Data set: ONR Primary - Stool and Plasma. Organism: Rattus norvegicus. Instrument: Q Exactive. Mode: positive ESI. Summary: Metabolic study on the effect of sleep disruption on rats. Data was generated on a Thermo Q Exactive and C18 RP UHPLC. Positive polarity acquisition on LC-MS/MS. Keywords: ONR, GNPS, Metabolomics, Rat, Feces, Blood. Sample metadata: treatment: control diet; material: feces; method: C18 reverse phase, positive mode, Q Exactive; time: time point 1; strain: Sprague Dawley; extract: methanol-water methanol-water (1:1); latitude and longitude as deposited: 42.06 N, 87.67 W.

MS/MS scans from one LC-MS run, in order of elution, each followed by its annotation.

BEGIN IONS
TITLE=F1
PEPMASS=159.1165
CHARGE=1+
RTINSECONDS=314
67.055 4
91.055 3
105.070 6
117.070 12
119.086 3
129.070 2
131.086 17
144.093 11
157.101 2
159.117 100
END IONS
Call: The ion is C12H15+. May be an in-source fragment.
Peaks:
  67.055 = C5H7+
  91.055 = C7H7+
  105.070 = C8H9+
  117.070 = C9H9+
  119.086 = C9H11+
  129.070 = C10H9+
  131.086 = C10H11+
  144.093 = C11H12+•
  159.117 = C12H15+ precursor

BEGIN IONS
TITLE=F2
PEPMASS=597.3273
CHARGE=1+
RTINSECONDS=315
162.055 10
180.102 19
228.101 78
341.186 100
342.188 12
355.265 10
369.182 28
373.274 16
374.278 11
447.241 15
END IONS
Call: No confident match or formula.

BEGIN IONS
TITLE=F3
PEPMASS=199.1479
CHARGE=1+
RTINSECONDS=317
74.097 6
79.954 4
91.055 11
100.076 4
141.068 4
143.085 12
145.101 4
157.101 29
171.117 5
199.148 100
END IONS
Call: The ion is C15H19+.
Peaks:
  91.055 = C7H7+
  143.085 = C11H11+
  145.101 = C11H13+
  157.101 = C12H13+
  171.117 = C13H15+
  199.148 = C15H19+ precursor

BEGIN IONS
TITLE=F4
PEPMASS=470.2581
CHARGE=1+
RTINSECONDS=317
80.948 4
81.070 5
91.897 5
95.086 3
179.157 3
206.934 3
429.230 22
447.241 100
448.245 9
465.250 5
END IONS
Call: Unassigned.

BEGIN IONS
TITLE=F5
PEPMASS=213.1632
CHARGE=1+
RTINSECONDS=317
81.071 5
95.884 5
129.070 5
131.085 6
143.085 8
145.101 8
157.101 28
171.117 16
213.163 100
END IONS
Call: The ion is C16H21+.
Candidates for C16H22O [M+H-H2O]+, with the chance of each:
  1,4a-dimethyl-2,3,4,9,10,10a-hexahydrophenanthren-1-ol, CC1(O)CCCC2(C)c3ccccc3CCC12, p=0.13
  1,1,4a-trimethyl-3,4,9,9a-tetrahydro-2H-fluoren-9-ol, CC1(C)CCCC2(C)c3ccccc3C(O)C12, p=0.07
  2,4a-dimethyl-1,3,4,9,10,10a-hexahydrophenanthren-2-ol, CC1(O)CCC2(C)c3ccccc3CCC2C1, p=0.05
  something else, p=0.75
Peaks:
  81.071 = C6H9+
  129.070 = C10H9+
  131.085 = C10H11+
  145.101 = C11H13+
  157.101 = C12H13+
  171.117 = C13H15+
  213.163 = C16H21+ precursor

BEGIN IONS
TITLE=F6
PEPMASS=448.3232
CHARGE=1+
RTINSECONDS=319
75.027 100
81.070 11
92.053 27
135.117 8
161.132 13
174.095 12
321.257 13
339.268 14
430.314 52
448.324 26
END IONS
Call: Level 3: related to the [M+H-H2O]+ ion of Met-HDCA, CSCCC(NC(=O)CCC(C)C1CCC2C3CC(O)C4CC(O)CCC4(C)C3CCC12C)C(=O)O, with -C2H2O2 (-58.0055 Da). 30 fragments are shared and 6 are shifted. That gives C27H46NO2S+. The formula is firmer than the structure.
Peaks:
  75.027 = C3H7S+
  81.070 = C6H9+
  92.053 = C3H10NS+
  135.117 = C10H15+
  161.132 = C12H17+
  174.095 = C8H16NOS+
  339.268 = C24H35O+
  430.314 = C27H44NOS+
  448.324 = C27H46NO2S+ precursor

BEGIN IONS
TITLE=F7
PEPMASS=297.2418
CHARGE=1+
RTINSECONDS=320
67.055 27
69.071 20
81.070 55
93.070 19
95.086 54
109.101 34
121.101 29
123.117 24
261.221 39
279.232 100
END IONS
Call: The ion is C18H33O3+.
Peaks:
  67.055 = C5H7+
  69.071 = C5H9+
  81.070 = C6H9+
  93.070 = C7H9+
  95.086 = C7H11+
  109.101 = C8H13+
  121.101 = C9H13+
  123.117 = C9H15+
  261.221 = C18H29O+
  279.232 = C18H31O2+

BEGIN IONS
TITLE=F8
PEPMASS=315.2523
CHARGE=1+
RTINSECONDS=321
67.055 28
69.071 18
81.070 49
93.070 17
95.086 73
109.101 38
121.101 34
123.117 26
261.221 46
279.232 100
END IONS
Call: The ion is C18H35O4+.
Peaks:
  67.055 = C5H7+
  69.071 = C5H9+
  81.070 = C6H9+
  93.070 = C7H9+
  95.086 = C7H11+
  109.101 = C8H13+
  121.101 = C9H13+
  123.117 = C9H15+
  261.221 = C18H29O+
  279.232 = C18H31O2+

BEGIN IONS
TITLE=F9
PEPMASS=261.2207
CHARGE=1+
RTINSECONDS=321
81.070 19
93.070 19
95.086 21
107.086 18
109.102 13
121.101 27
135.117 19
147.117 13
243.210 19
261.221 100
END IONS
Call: The ion is C18H29O+.
Peaks:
  81.070 = C6H9+
  93.070 = C7H9+
  95.086 = C7H11+
  107.086 = C8H11+
  109.102 = C8H13+
  121.101 = C9H13+
  135.117 = C10H15+
  147.117 = C11H15+
  243.210 = C18H27+
  261.221 = C18H29O+ precursor

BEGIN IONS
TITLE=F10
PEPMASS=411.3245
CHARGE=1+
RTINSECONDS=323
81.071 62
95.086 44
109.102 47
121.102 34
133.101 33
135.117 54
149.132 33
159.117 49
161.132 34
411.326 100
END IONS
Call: The ion is C28H43O2+.
Peaks:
  81.071 = C6H9+
  95.086 = C7H11+
  109.102 = C8H13+
  121.102 = C9H13+
  133.101 = C10H13+
  135.117 = C10H15+
  149.132 = C11H17+
  159.117 = C12H15+
  161.132 = C12H17+
  411.326 = C28H43O2+ precursor

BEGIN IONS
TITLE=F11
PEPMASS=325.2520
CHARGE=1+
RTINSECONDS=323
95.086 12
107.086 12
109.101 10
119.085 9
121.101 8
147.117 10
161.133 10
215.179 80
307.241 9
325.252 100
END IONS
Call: The ion is C23H33O+.
Peaks:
  95.086 = C7H11+
  107.086 = C8H11+
  109.101 = C8H13+
  119.085 = C9H11+
  121.101 = C9H13+
  147.117 = C11H15+
  161.133 = C12H17+
  215.179 = C16H23+
  325.252 = C23H33O+ precursor

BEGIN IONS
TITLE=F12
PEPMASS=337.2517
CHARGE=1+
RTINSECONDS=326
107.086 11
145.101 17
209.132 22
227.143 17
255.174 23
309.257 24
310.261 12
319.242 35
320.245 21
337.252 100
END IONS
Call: The ion is C24H33O+.
Peaks:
  107.086 = C8H11+
  145.101 = C11H13+
  209.132 = C16H17+
  227.143 = C16H19O+
  255.174 = C18H23O+
  319.242 = C24H31+
  337.252 = C24H33O+ precursor

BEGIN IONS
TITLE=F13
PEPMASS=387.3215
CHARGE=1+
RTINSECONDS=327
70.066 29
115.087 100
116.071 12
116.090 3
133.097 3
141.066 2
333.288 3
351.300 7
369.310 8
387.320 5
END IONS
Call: C21H42N2O4, [M+H]+: 3-hydroxyhexadecanoyl ornithine or an isomer (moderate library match). C(=O)(CC(O)CCCCCCCCCCCCC)NC(CCCN)C(=O)O The spectrum does not separate it from (3-hydroxypentadecanoyl)lysine.
Peaks:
  70.066 = C4H8N+
  115.087 = C5H11N2O+
  116.071 = C5H10NO2+
  133.097 = C5H13N2O2+
  351.300 = C21H39N2O2+
  387.320 = C21H43N2O4+ precursor

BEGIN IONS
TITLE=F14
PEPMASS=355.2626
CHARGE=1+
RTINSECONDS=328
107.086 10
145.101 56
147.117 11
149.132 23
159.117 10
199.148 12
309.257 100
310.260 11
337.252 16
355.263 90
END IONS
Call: The ion is C24H35O2+. Class: Steroids and steroid derivatives.
Peaks:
  107.086 = C8H11+
  145.101 = C11H13+
  147.117 = C11H15+
  149.132 = C11H17+
  159.117 = C12H15+
  199.148 = C15H19+
  309.257 = C23H33+
  337.252 = C24H33O+
  355.263 = C24H35O2+ precursor

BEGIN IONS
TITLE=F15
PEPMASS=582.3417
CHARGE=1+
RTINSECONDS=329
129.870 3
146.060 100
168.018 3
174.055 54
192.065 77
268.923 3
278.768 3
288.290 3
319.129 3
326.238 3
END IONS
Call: Likely formula C34H47NO7 ([M+H]+, ion C34H48NO7+). Class: Steroids and steroid derivatives.
Candidates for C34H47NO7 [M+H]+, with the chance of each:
  CC(CCC(=O)O)C1CCC2C3C(O)CC4CC(OC(=O)CC5C(=O)Nc6ccccc65)CCC4(C)C3CC(O)C12C (in silico), p=0.17
  something else, p=0.83
Peaks:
  146.060 = C9H8NO+
  174.055 = C10H8NO2+
  192.065 = C10H10NO3+

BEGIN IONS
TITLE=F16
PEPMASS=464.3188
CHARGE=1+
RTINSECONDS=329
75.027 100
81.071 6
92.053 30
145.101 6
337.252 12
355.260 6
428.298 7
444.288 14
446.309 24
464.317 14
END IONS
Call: Likely formula C27H45NO3S ([M+H]+, ion C27H46NO3S+).
Candidates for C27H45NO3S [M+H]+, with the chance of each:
  CSCCNC(=O)CCC(C)C1CCC2C3C(=O)CC4CC(O)CCC4(C)C3CCC12C (in silico), p=0.15
  something else, p=0.85
Peaks:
  75.027 = C3H7S+
  81.071 = C6H9+
  92.053 = C3H10NS+
  145.101 = C11H13+
  337.252 = C24H33O+
  428.298 = C27H42NOS+
  446.309 = C27H44NO2S+
  464.317 = C27H46NO3S+ precursor

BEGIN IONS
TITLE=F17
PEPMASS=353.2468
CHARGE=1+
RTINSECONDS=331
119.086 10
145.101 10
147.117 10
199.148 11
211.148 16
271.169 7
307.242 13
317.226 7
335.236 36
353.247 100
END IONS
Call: The ion is C24H33O2+. Class: Steroids and steroid derivatives.
Peaks:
  119.086 = C9H11+
  145.101 = C11H13+
  147.117 = C11H15+
  199.148 = C15H19+
  211.148 = C16H19+
  271.169 = C18H23O2+
  307.242 = C23H31+
  317.226 = C24H29+
  335.236 = C24H31O+
  353.247 = C24H33O2+ precursor

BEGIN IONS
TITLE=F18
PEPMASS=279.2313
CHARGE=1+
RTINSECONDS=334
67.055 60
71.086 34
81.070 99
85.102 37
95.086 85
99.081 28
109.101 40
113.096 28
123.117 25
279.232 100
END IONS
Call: The ion is C18H31O2+. Class: Fatty Acyls.
Peaks:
  67.055 = C5H7+
  71.086 = C5H11+
  81.070 = C6H9+
  85.102 = C6H13+
  95.086 = C7H11+
  99.081 = C6H11O+
  109.101 = C8H13+
  113.096 = C7H13O+
  123.117 = C9H15+
  279.232 = C18H31O2+ precursor

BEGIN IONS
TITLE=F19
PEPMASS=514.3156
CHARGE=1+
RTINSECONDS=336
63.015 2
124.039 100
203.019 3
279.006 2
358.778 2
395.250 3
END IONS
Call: The ion is C30H44NO6+. Class: Steroids and steroid derivatives.
Peaks:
  124.039 = C6H6NO2+

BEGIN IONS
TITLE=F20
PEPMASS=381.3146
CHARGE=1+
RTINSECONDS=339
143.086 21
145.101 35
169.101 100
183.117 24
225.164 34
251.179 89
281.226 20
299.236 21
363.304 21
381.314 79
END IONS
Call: The ion is C27H41O+.
Peaks:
  143.086 = C11H11+
  145.101 = C11H13+
  169.101 = C13H13+
  183.117 = C14H15+
  225.164 = C17H21+
  251.179 = C19H23+
  299.236 = C21H31O+
  363.304 = C27H39+
  381.314 = C27H41O+ precursor

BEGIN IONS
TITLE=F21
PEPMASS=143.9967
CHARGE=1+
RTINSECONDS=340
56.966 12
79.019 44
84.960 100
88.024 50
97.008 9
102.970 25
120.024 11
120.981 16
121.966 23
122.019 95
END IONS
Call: No confident match or formula.

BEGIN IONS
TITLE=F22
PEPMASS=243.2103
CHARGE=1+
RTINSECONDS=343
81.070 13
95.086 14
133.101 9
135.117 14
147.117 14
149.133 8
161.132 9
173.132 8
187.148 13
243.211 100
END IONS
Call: The ion is C18H27+.
Peaks:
  81.070 = C6H9+
  95.086 = C7H11+
  133.101 = C10H13+
  135.117 = C10H15+
  147.117 = C11H15+
  149.133 = C11H17+
  161.132 = C12H17+
  173.132 = C13H17+
  187.148 = C14H19+
  243.211 = C18H27+ precursor

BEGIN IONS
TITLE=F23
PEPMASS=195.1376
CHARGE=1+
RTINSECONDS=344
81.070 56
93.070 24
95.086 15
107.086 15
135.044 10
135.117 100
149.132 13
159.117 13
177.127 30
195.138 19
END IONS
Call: Likely formula C12H18O2 ([M+H]+, ion C12H19O2+). Class: Lactones.
Peaks:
  81.070 = C6H9+
  93.070 = C7H9+
  95.086 = C7H11+
  107.086 = C8H11+
  135.117 = C10H15+
  149.132 = C11H17+
  159.117 = C12H15+
  177.127 = C12H17O+
  195.138 = C12H19O2+ precursor

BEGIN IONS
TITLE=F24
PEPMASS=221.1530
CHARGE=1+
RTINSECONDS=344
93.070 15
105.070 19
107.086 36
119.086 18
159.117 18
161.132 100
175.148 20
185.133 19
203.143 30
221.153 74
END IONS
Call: Likely formula C14H20O2 ([M+H]+, ion C14H21O2+).
Peaks:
  93.070 = C7H9+
  105.070 = C8H9+
  107.086 = C8H11+
  119.086 = C9H11+
  159.117 = C12H15+
  161.132 = C12H17+
  175.148 = C13H19+
  185.133 = C14H17+
  203.143 = C14H19O+
  221.153 = C14H21O2+ precursor

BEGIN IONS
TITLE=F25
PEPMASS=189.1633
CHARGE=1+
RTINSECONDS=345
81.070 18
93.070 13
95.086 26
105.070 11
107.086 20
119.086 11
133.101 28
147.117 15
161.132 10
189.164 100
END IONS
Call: The ion is C14H21+.
Peaks:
  81.070 = C6H9+
  93.070 = C7H9+
  95.086 = C7H11+
  105.070 = C8H9+
  107.086 = C8H11+
  119.086 = C9H11+
  133.101 = C10H13+
  147.117 = C11H15+
  161.132 = C12H17+
  189.164 = C14H21+ precursor

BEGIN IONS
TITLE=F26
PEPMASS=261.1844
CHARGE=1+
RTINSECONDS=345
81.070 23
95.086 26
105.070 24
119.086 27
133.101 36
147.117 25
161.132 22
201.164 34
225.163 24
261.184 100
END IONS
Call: The ion is C17H25O2+. May be an in-source fragment.
Peaks:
  81.070 = C6H9+
  95.086 = C7H11+
  105.070 = C8H9+
  119.086 = C9H11+
  133.101 = C10H13+
  147.117 = C11H15+
  161.132 = C12H17+
  201.164 = C15H21+
  225.163 = C17H21+
  261.184 = C17H25O2+ precursor

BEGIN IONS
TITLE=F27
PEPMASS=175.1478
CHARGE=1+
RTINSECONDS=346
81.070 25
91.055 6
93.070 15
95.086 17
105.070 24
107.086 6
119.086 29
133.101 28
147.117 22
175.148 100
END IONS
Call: The ion is C13H19+.
Peaks:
  81.070 = C6H9+
  91.055 = C7H7+
  93.070 = C7H9+
  95.086 = C7H11+
  105.070 = C8H9+
  107.086 = C8H11+
  119.086 = C9H11+
  133.101 = C10H13+
  147.117 = C11H15+
  175.148 = C13H19+ precursor

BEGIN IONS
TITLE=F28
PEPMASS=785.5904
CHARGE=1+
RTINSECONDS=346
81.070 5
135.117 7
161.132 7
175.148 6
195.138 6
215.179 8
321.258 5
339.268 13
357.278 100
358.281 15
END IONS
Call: The ion is C48H81O8+. Class: Steroids and steroid derivatives.
Candidates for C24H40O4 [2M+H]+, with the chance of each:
  Deoxycholic acid, CC(CCC(=O)O)C1CCC2C3CCC4CC(O)CCC4(C)C3CC(O)C12C, p=0.30
  ChenoDeoxyCholic acid, CC(CCC(=O)O)C1CCC2C3C(O)CC4CC(O)CCC4(C)C3CCC12C, p=0.13
  Hyodeoxycholic acid, CC(CCC(=O)O)C1CCC2C3CC(O)C4CC(O)CCC4(C)C3CCC12C, p=0.05
  CC(CCC(=O)O)C1CCC2C3CCC4CC(O)CCC4(C)C3C(O)CC12C, p=0.04
  1beta,3alpha-Dihydroxy-5beta-cholan-24-oic Acid, CC(CCC(=O)O)C1CCC2C3CCC4CC(O)CC(O)C4(C)C3CCC12C, p=0.03
  something else, p=0.45
Peaks:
  81.070 = C6H9+
  135.117 = C10H15+
  161.132 = C12H17+
  175.148 = C13H19+
  195.138 = C12H19O2+
  215.179 = C16H23+
  321.258 = C24H33+
  339.268 = C24H35O+
  357.278 = C24H37O2+

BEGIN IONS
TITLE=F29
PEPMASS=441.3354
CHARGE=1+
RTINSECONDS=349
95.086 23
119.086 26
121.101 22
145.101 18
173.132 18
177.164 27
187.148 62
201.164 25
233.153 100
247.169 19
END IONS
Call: The ion is C29H45O3+. Class: Prenol lipids.
Peaks:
  95.086 = C7H11+
  119.086 = C9H11+
  121.101 = C9H13+
  145.101 = C11H13+
  173.132 = C13H17+
  177.164 = C13H21+
  187.148 = C14H19+
  201.164 = C15H21+
  233.153 = C15H21O2+
  247.169 = C16H23O2+

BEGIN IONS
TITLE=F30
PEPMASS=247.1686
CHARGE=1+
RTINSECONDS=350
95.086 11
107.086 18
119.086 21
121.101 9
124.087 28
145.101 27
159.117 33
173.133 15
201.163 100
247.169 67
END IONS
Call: The ion is C16H23O2+. May be an in-source fragment. May be an in-source fragment of F29.
Peaks:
  95.086 = C7H11+
  107.086 = C8H11+
  119.086 = C9H11+
  121.101 = C9H13+
  145.101 = C11H13+
  159.117 = C12H15+
  173.133 = C13H17+
  201.163 = C15H21+
  247.169 = C16H23O2+ precursor

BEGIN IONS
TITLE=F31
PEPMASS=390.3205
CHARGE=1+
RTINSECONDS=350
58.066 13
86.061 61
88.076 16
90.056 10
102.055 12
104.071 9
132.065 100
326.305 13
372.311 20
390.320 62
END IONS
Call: Likely formula C21H43NO5 ([M+H]+, ion C21H44NO5+).
Candidates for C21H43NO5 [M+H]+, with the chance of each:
  CCCCCCCCCCCCCCC(O)C(O)C(CO)NC(C)C(=O)O (in silico), p=0.18
  something else, p=0.82
Peaks:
  58.066 = C3H8N+
  86.061 = C4H8NO+
  88.076 = C4H10NO+
  90.056 = C3H8NO2+
  102.055 = C4H8NO2+
  104.071 = C4H10NO2+
  132.065 = C5H10NO3+
  326.305 = C20H40NO2+
  372.311 = C21H42NO4+
  390.320 = C21H44NO5+ precursor

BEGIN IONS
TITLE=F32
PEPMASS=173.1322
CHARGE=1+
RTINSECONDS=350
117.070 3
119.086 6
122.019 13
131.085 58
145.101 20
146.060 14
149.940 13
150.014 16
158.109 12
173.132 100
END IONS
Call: The ion is C13H17+.
Candidates, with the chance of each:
  1,4,4-trimethyl-2,3-dihydronaphthalen-1-ol, CC1(C)CCC(C)(O)c2ccccc21 as [M+H-H2O]+, p=0.09
  1,1,6-Trimethyl-1,2-dihydronaphthalene, Cc1ccc2c(c1)C=CCC2(C)C as [M+H]+, p=0.06
  2-(5,6,7,8-tetrahydronaphthalen-2-yl)propan-2-ol, CC(C)(O)c1ccc2c(c1)CCCC2 as [M+H-H2O]+, p=0.05
  something else, p=0.80
Peaks:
  117.070 = C9H9+
  119.086 = C9H11+
  131.085 = C10H11+
  145.101 = C11H13+
  158.109 = C12H14+•
  173.132 = C13H17+ precursor

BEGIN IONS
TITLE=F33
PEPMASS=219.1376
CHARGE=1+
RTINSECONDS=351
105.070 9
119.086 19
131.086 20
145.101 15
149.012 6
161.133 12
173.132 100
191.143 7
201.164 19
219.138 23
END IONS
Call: The ion is C14H19O2+.
Peaks:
  105.070 = C8H9+
  119.086 = C9H11+
  131.086 = C10H11+
  145.101 = C11H13+
  161.133 = C12H17+
  173.132 = C13H17+
  191.143 = C13H19O+
  219.138 = C14H19O2+ precursor

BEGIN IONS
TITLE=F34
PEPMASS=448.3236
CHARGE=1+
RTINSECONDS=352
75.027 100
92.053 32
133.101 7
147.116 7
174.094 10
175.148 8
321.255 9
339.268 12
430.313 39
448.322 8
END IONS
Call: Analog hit: Met-CDCA | CSCCC(NC(=O)CCC(C)C1CCC2C3C(O)CC4CC(O)CCC4(C)C3CCC12C)C(=O)O | [M+H-H2O]+ | delta -58.0055 | -C2H2O2. 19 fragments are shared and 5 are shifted. Ion formula C27H46NO2S+. The scaffold is a hypothesis.
Peaks:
  75.027 = C3H7S+
  92.053 = C3H10NS+
  133.101 = C10H13+
  147.116 = C11H15+
  174.094 = C8H16NOS+
  175.148 = C13H19+
  339.268 = C24H35O+
  430.313 = C27H44NOS+
  448.322 = C27H46NO2S+ precursor

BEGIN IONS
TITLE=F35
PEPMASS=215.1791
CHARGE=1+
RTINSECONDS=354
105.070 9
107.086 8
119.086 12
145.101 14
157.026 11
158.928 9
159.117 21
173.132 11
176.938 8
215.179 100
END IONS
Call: The ion is C16H23+.
Peaks:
  105.070 = C8H9+
  107.086 = C8H11+
  119.086 = C9H11+
  145.101 = C11H13+
  159.117 = C12H15+
  173.132 = C13H17+
  215.179 = C16H23+ precursor

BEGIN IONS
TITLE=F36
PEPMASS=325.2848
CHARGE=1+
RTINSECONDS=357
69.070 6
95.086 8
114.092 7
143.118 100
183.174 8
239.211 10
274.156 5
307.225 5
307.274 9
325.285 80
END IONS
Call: The ion is C19H37N2O2+.
Peaks:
  69.070 = C5H9+
  95.086 = C7H11+
  114.092 = C6H12NO+
  143.118 = C7H15N2O+
  183.174 = C12H23O+
  325.285 = C19H37N2O2+ precursor

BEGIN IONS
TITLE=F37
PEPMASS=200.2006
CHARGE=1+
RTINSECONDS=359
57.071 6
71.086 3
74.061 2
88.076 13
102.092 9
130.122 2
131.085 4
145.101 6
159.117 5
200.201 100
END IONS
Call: Likely formula C12H25NO ([M+H]+, ion C12H26NO+).
Candidates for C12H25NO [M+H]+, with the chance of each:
  Dodecanamide, CCCCCCCCCCCC(N)=O, p=0.38
  N,N-Dimethyldecanamide, CCCCCCCCCC(=O)N(C)C, p=0.06
  something else, p=0.56
Peaks:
  57.071 = C4H9+
  71.086 = C5H11+
  74.061 = C3H8NO+
  88.076 = C4H10NO+
  102.092 = C5H12NO+
  130.122 = C7H16NO+
  200.201 = C12H26NO+ precursor

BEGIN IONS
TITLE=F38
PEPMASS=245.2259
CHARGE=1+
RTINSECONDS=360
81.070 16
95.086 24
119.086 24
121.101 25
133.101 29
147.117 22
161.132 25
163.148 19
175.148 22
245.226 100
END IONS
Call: The ion is C18H29+.
Peaks:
  81.070 = C6H9+
  95.086 = C7H11+
  119.086 = C9H11+
  121.101 = C9H13+
  133.101 = C10H13+
  147.117 = C11H15+
  161.132 = C12H17+
  163.148 = C12H19+
  175.148 = C13H19+
  245.226 = C18H29+ precursor
